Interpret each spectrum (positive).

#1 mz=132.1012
58.064   66 <C3H8N+ (C3H6O2 lost)> | 59.072   33 |
60.080   103 <C3H10N+ (C3H4O2 lost)> | 73.029   50 <C3H5O2+ (C3H9N lost)> |
105.067   9 | 107.050   54 |
132.101   999 <C6H14NO2+ precursor>
ID: The ion is C6H14NO2+. Confidence 1.00. tR 0.1 min.
Ranked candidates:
Beta-alanine betaine, C[N+](C)(C)CCC(=O)[O-] as [M+H]+ 0.30
(2-hydroxy-3-oxopropyl)-trimethylazanium, C[N+](C)(C)CC(O)C=O as [M]+ 0.04
other 0.66

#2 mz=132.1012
58.065   959 <C3H8N+ (C3H6O2 lost)> | 59.073   999 |
60.077   122 | 73.027   226 <C3H5O2+ (C3H9N lost)> |
77.038   124 | 107.045   92 |
132.101   923 <C6H14NO2+ precursor>
ID: The ion is C6H14NO2+. Likely class: Organonitrogen compounds. Confidence 1.00. tR 0.1 min.
Ranked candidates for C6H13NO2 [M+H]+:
Beta-alanine betaine, C[N+](C)(C)CCC(=O)[O-] 0.44
other 0.56

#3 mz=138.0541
52.017   36 | 55.055   88 <C4H7+ (C3HNO2 lost)> |
55.935   94 | 65.042   39 |
66.045   51 | 72.936   92 |
78.032   153 <C5H4N+ (C2H4O2 lost)> | 79.039   114 |
81.054   37 | 81.938   321 |
92.050   569 <C6H6N+ (CH2O2 lost)> | 93.053   150 |
94.065   932 <C6H8N+ (CO2 lost)> | 94.970   57 |
95.067   80 | 110.081   57 |
138.055   999 <C7H8NO2+ precursor>
ID: The ion is C7H8NO2+. Confidence 1.00. tR 0.1 min.

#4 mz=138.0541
51.022   164 <C4H3+ (C3H5NO2 lost)> | 52.018   84 <C3H2N+ (C4H6O2 lost)> |
52.029   366 | 53.038   175 <C4H5+ (C3H3NO2 lost)> |
55.934   440 | 56.966   47 |
57.932   38 | 65.037   999 <C5H5+ (C2H3NO2 lost)> |
66.031   154 | 66.045   54 |
67.041   107 | 72.935   88 |
78.034   239 <C5H4N+ (C2H4O2 lost)> | 79.043   209 |
80.049   84 | 81.937   231 |
82.936   76 | 92.051   182 <C6H6N+ (CH2O2 lost)> |
93.055   131 | 94.061   79 |
106.946   110
ID: The ion is C7H8NO2+. Confidence 1.00. tR 0.1 min.

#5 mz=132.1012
58.065   869 <C3H8N+ (C3H6O2 lost)> | 59.073   539 |
60.080   212 <C3H10N+ (C3H4O2 lost)> | 73.027   152 <C3H5O2+ (C3H9N lost)> |
77.037   32 | 107.046   96 |
132.103   999 <C6H14NO2+ precursor>
ID: The ion is C6H14NO2+. Likely class: Organonitrogen compounds. Confidence 1.00. tR 0.2 min.
Ranked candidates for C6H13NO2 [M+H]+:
Beta-alanine betaine, C[N+](C)(C)CCC(=O)[O-] 0.44
other 0.56

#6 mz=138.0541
51.028   119 | 52.032   341 |
53.038   849 <C4H5+ (C3H3NO2 lost)> | 54.032   155 <C3H4N+ (C4H4O2 lost)> |
55.935   328 | 56.941   68 |
57.033   57 <C3H5O+ (C4H3NO lost)> | 65.038   670 <C5H5+ (C2H3NO2 lost)> |
66.042   796 | 67.046   240 |
72.935   142 | 78.033   999 <C5H4N+ (C2H4O2 lost)> |
79.042   628 | 80.055   42 |
81.051   130 | 81.936   164 |
92.050   576 <C6H6N+ (CH2O2 lost)> | 93.056   414 |
94.065   444 <C6H8N+ (CO2 lost)> | 95.066   149
ID: The ion is C7H8NO2+. Confidence 1.00. tR 0.2 min.

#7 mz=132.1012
58.065   999 <C3H8N+ (C3H6O2 lost)> | 59.073   717 |
60.083   138 | 73.028   175 <C3H5O2+ (C3H9N lost)> |
77.039   162 | 107.048   250 |
132.101   451 <C6H14NO2+ precursor>
ID: The ion is C6H14NO2+. Likely class: Organonitrogen compounds. Confidence 1.00. tR 0.2 min.
Ranked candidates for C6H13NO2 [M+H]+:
Beta-alanine betaine, C[N+](C)(C)CCC(=O)[O-] 0.44
other 0.56

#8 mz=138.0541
53.040   123 | 54.041   43 |
55.934   56 | 56.052   25 |
56.943   23 | 65.038   180 <C5H5+ (C2H3NO2 lost)> |
67.054   56 <C5H7+ (C2HNO2 lost)> | 68.061   40 |
72.938   86 | 78.032   292 |
79.040   57 | 80.048   81 <C5H6N+ (C2H2O2 lost)> |
81.937   348 | 82.028   45 <C4H4NO+ (C3H4O lost)> |
83.937   55 | 92.051   363 <C6H6N+ (CH2O2 lost)> |
93.056   154 | 94.066   662 <C6H8N+ (CO2 lost)> |
95.069   62 | 96.079   61 |
110.099   33 | 112.034   62 |
136.035   50 | 138.054   999 <C7H8NO2+ precursor>
ID: The ion is C7H8NO2+. Confidence 1.00. tR 0.2 min.

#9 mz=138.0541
52.034   20 | 53.037   148 <C4H5+ (C3H3NO2 lost)> |
54.042   25 | 55.933   185 |
56.962   54 | 65.039   107 <C5H5+ (C2H3NO2 lost)> |
67.053   64 <C5H7+ (C2HNO2 lost)> | 68.050   113 <C4H6N+ (C3H2O2 lost)> |
72.938   27 | 78.035   245 <C5H4N+ (C2H4O2 lost)> |
79.041   40 | 81.937   303 |
82.932   98 | 92.048   635 <C6H6N+ (CH2O2 lost)> |
93.055   239 | 94.065   378 <C6H8N+ (CO2 lost)> |
95.057   69 | 95.069   41 |
96.941   45 | 97.989   73 |
109.051   53 | 112.107   26 |
120.045   51 <C7H6NO+ (H2O lost)> | 120.953   123 |
136.038   76 | 138.054   999 <C7H8NO2+ precursor>
ID: The ion is C7H8NO2+. Confidence 1.00. tR 0.2 min.

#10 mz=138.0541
50.014   156 | 51.023   217 <C4H3+ (C3H5NO2 lost)> |
52.016   119 | 52.030   214 |
53.004   53 <C3HO+ (C4H7NO lost)> | 53.037   131 <C4H5+ (C3H3NO2 lost)> |
55.934   271 | 56.965   96 |
57.936   66 | 65.039   547 <C5H5+ (C2H3NO2 lost)> |
66.045   246 | 67.041   87 |
67.052   58 <C5H7+ (C2HNO2 lost)> | 67.933   48 |
69.052   63 | 77.037   100 <C6H5+ (CH3NO2 lost)> |
78.034   999 <C5H4N+ (C2H4O2 lost)> | 79.041   251 |
80.049   93 <C5H6N+ (C2H2O2 lost)> | 81.936   75 |
92.048   707 <C6H6N+ (CH2O2 lost)> | 93.057   130 |
94.065   191 <C6H8N+ (CO2 lost)> | 96.044   133 <C5H6NO+ (C2H2O lost)>
ID: The ion is C7H8NO2+. Confidence 1.00. tR 0.2 min.

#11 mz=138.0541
51.022   758 <C4H3+ (C3H5NO2 lost)> | 52.030   815 |
53.001   87 <C3HO+ (C4H7NO lost)> | 53.039   653 <C4H5+ (C3H3NO2 lost)> |
55.934   865 | 56.962   142 |
60.987   83 | 65.038   999 <C5H5+ (C2H3NO2 lost)> |
66.032   477 <C4H4N+ (C3H4O2 lost)> | 67.037   276 |
67.054   132 <C5H7+ (C2HNO2 lost)> | 67.936   160 |
68.021   78 | 68.052   76 |
68.943   155 | 72.936   280 |
77.025   326 | 78.035   237 <C5H4N+ (C2H4O2 lost)> |
79.041   785 | 80.047   355 |
81.938   497 | 82.939   52 |
92.031   100 | 92.048   118 <C6H6N+ (CH2O2 lost)> |
93.059   432 | 94.066   735 <C6H8N+ (CO2 lost)> |
95.069   135
ID: The ion is C7H8NO2+. Likely class: Pyridines and derivatives. Confidence 1.00. tR 0.3 min.

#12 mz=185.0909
55.055   59 <C4H7+> | 72.043   707 <C3H6NO+> |
74.058   202 <C3H8NO+> | 82.005   182 |
82.982   229 | 86.061   999 <C4H8NO+ (C4H5NO2 lost)> |
94.067   121 | 96.922   40 |
98.057   146 | 98.977   150 |
112.081   150 | 114.053   238 <C5H8NO2+ (C3H5NO lost)> |
123.007   107 | 130.998   83 |
139.086   205 <C7H11N2O+ (CH2O2 lost)> | 141.099   134 |
157.097   131 <C7H13N2O2+ (CO lost)> | 158.062   92 |
185.090   705 <C8H13N2O3+ precursor>
ID: Likely formula C8H12N2O3 ([M+H]+, ion C8H13N2O3+). Confidence 0.92. tR 0.5 min.
Ranked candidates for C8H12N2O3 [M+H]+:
S,R,R-cyclo(Ala, OHPro), CC1N=C(O)C2CC(O)CN2C1=O 0.11
other 0.89

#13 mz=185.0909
58.065   390 <C3H8N+> | 59.049   86 <C3H7O+> |
67.970   47 | 68.048   999 <C4H6N+> |
70.063   153 | 71.072   44 |
72.044   202 <C3H6NO+> | 82.979   58 |
86.060   159 <C4H8NO+ (C4H5NO2 lost)> | 94.064   77 <C6H8N+ (C2H5NO3 lost)> |
97.038   73 <C4H5N2O+ (C4H8O2 lost)> | 110.063   97
ID: Likely formula C8H12N2O3 ([M+H]+, ion C8H13N2O3+). Confidence 0.92. tR 0.5 min.
Ranked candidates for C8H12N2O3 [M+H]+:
S,R,R-cyclo(Ala, OHPro), CC1N=C(O)C2CC(O)CN2C1=O 0.21
other 0.79

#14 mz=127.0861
56.962   29 | 57.942   29 |
58.025   24 | 70.065   412 <C4H8N+ (C2H3NO lost)> |
82.065   783 <C5H8N+ (CH3NO lost)> | 83.072   72 |
99.092   310 <C5H11N2+ (CO lost)> | 100.091   62 |
102.938   67 | 110.061   42 <C6H8NO+ (NH3 lost)> |
127.086   999 <C6H11N2O+ precursor>
ID: The ion is C6H11N2O+. May be an in-source fragment. Confidence 1.00. tR 0.5 min.

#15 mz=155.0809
52.020   140 | 55.053   119 <C4H7+> |
56.050   151 <C3H6N+ (C4H5NO2 lost)> | 68.048   88 <C4H6N+ (C3H5NO2 lost)> |
70.065   999 <C4H8N+ (C3H3NO2 lost)> | 71.063   55 |
80.046   46 | 82.065   113 <C5H8N+ (C2H3NO2 lost)> |
83.075   127 | 85.038   125 <C3H5N2O+ (C4H6O lost)>
ID: Likely formula C7H10N2O2 ([M+H]+, ion C7H11N2O2+). Confidence 0.95. tR 0.5 min.
Ranked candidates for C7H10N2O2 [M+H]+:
Cyclo-prolylglycine, O=C1NCC(=O)N2CCCC12 0.36
3-prop-2-enylpiperazine-2,5-dione, C=CCC1NC(=O)CNC1=O 0.15
3-propan-2-ylidenepiperazine-2,5-dione, CC(C)=C1NC(=O)CNC1=O 0.06
6,7,8,8a-tetrahydro-4H-pyrrolo[1,2-a]pyrazine-1,3-dione, O=C1CN2CCCC2C(=O)N1 0.03
other 0.40

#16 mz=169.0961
58.062   54 | 69.055   18 |
70.065   345 <C4H8N+ (C4H5NO2 lost)> | 71.067   59 |
72.044   44 <C3H6NO+ (C5H7NO lost)> | 84.049   44 |
85.040   23 <C3H5N2O+ (C5H8O lost)> | 86.054   40 |
88.076   45 <C4H10NO+ (C4H3NO lost)> | 98.060   57 <C5H8NO+ (C3H5NO lost)> |
110.988   35 | 113.109   33 |
114.032   13 | 124.078   37 |
125.070   22 <C6H9N2O+ (C2H4O lost)> | 141.062   50 |
142.100   25 | 142.895   18 |
144.138   39 | 169.096   999 <C8H13N2O2+ precursor>
ID: Likely formula C8H12N2O2 ([M+H]+, ion C8H13N2O2+). Confidence 0.93. tR 0.6 min.

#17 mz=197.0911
56.048   65 <C3H6N+> | 58.064   19 |
68.051   82 <C4H6N+> | 82.959   18 |
84.045   118 <C4H6NO+> | 86.061   166 <C4H8NO+> |
95.056   17 | 114.054   42 <C5H8NO2+ (C4H5NO lost)> |
123.055   33 <C6H7N2O+ (C3H6O2 lost)> | 139.045   16 |
141.066   530 <C6H9N2O2+ (C3H4O lost)> | 142.071   37 |
152.076   18 | 156.994   32 |
169.097   66 <C8H13N2O2+ (CO lost)> | 197.091   999 <C9H13N2O3+ precursor>
ID: The ion is C9H13N2O3+. Confidence 0.99. tR 0.6 min.
Ranked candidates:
CC=C1NC(=O)C2CC(O)CN2C1=O as [M+H]+ (in silico) 0.11
O=C1NC(CCO)C(=O)N2CC(O)CC12 as [M+H-H2O]+ 0.05
other 0.84

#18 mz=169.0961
68.053   53 | 70.065   999 <C4H8N+ (C4H5NO2 lost)> |
71.068   110 | 72.044   217 <C3H6NO+ (C5H7NO lost)> |
84.044   47 <C4H6NO+ (C4H7NO lost)> | 84.080   67 <C5H10N+ (C3H3NO2 lost)> |
86.059   72 <C4H8NO+ (C4H5NO lost)> | 93.056   36 |
95.061   50 <C5H7N2+ (C3H6O2 lost)> | 96.083   76 |
98.058   52 <C5H8NO+ (C3H5NO lost)> | 98.083   37 |
100.038   54 <C4H6NO2+ (C4H7N lost)> | 116.068   38 |
125.111   51 | 129.063   39 |
169.098   188 <C8H13N2O2+ precursor>
ID: The ion is C8H13N2O2+. Confidence 1.00. tR 0.6 min.

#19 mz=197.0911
56.963   38 | 68.050   61 <C4H6N+> |
69.070   70 <C5H9+> | 84.043   64 <C4H6NO+> |
86.063   181 | 110.060   20 <C6H8NO+ (C3H5NO2 lost)> |
141.066   471 <C6H9N2O2+ (C3H4O lost)> | 142.089   44 |
151.085   50 <C8H11N2O+ (CH2O2 lost)> | 169.096   161 <C8H13N2O2+ (CO lost)> |
197.092   999 <C9H13N2O3+ precursor>
ID: The ion is C9H13N2O3+. Confidence 0.99. tR 0.7 min.

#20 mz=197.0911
68.053   130 | 73.038   35 <C2H5N2O+> |
81.042   30 | 84.043   161 <C4H6NO+> |
86.061   328 <C4H8NO+> | 108.075   64 |
112.075   74 <C6H10NO+ (C3H3NO2 lost)> | 114.069   59 |
123.057   80 <C6H7N2O+ (C3H6O2 lost)> | 127.084   93 |
139.012   43 <C5H3N2O3+ (C4H10 lost)> | 141.066   741 <C6H9N2O2+ (C3H4O lost)> |
144.017   43 | 169.095   60 |
197.092   999 <C9H13N2O3+ precursor>
ID: The ion is C9H13N2O3+. Confidence 0.99. tR 0.7 min.
Ranked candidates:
CC=C1NC(=O)C2CC(O)CN2C1=O as [M+H]+ (in silico) 0.11
O=C1NC(CCO)C(=O)N2CC(O)CC12 as [M+H-H2O]+ 0.05
other 0.84

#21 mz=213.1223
53.042   115 | 55.055   114 <C4H7+> |
56.047   92 | 57.025   129 |
58.064   393 <C3H8N+> | 67.039   70 |
68.049   999 <C4H6N+> | 69.060   48 |
71.037   34 | 71.073   114 |
72.079   466 <C4H10N+> | 80.046   57 |
85.036   221 | 86.060   509 <C4H8NO+> |
97.051   88 | 98.043   62 |
101.007   83 | 110.095   61 <C7H12N+> |
130.064   171 <C9H8N+ (CH9NO3 lost)> | 144.086   111 |
170.072   111
ID: Likely formula C10H16N2O3 ([M+H]+, ion C10H17N2O3+). Confidence 0.94. tR 0.7 min.
Ranked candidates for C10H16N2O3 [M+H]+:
CC(C)C1NC(=O)C2CC(O)CN2C1=O 0.49
CC(C)C1NC(=O)C2C(O)CCN2C1=O 0.10
other 0.41

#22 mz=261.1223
70.064   222 <C4H8N+> | 86.096   12 |
107.048   16 <C7H7O+> | 121.081   11 |
136.076   184 <C8H10NO+> | 137.077   26 |
147.044   18 <C9H7O2+> | 148.044   10 |
153.068   20 | 155.082   56 <C7H11N2O2+> |
187.123   8 | 203.087   7 |
205.127   19 | 233.128   34 <C13H17N2O2+ (CO lost)> |
261.123   999 <C14H17N2O3+ precursor>
ID: Formula C14H16N2O3, ion [M+H]+. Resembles cyclo(tyrosyl-prolyl) (O=C1C(Cc2ccc(O)cc2)N=C(O)C2CCCN12) but not peak for peak; possibly an isomer. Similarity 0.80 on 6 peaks. tR 0.9 min.

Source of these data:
Species: Antarctic bacteria
Mass spectrometer: Agilent QTOF
Treatment: sodium nitroprusside (SNP)
Medium: CGA
Project: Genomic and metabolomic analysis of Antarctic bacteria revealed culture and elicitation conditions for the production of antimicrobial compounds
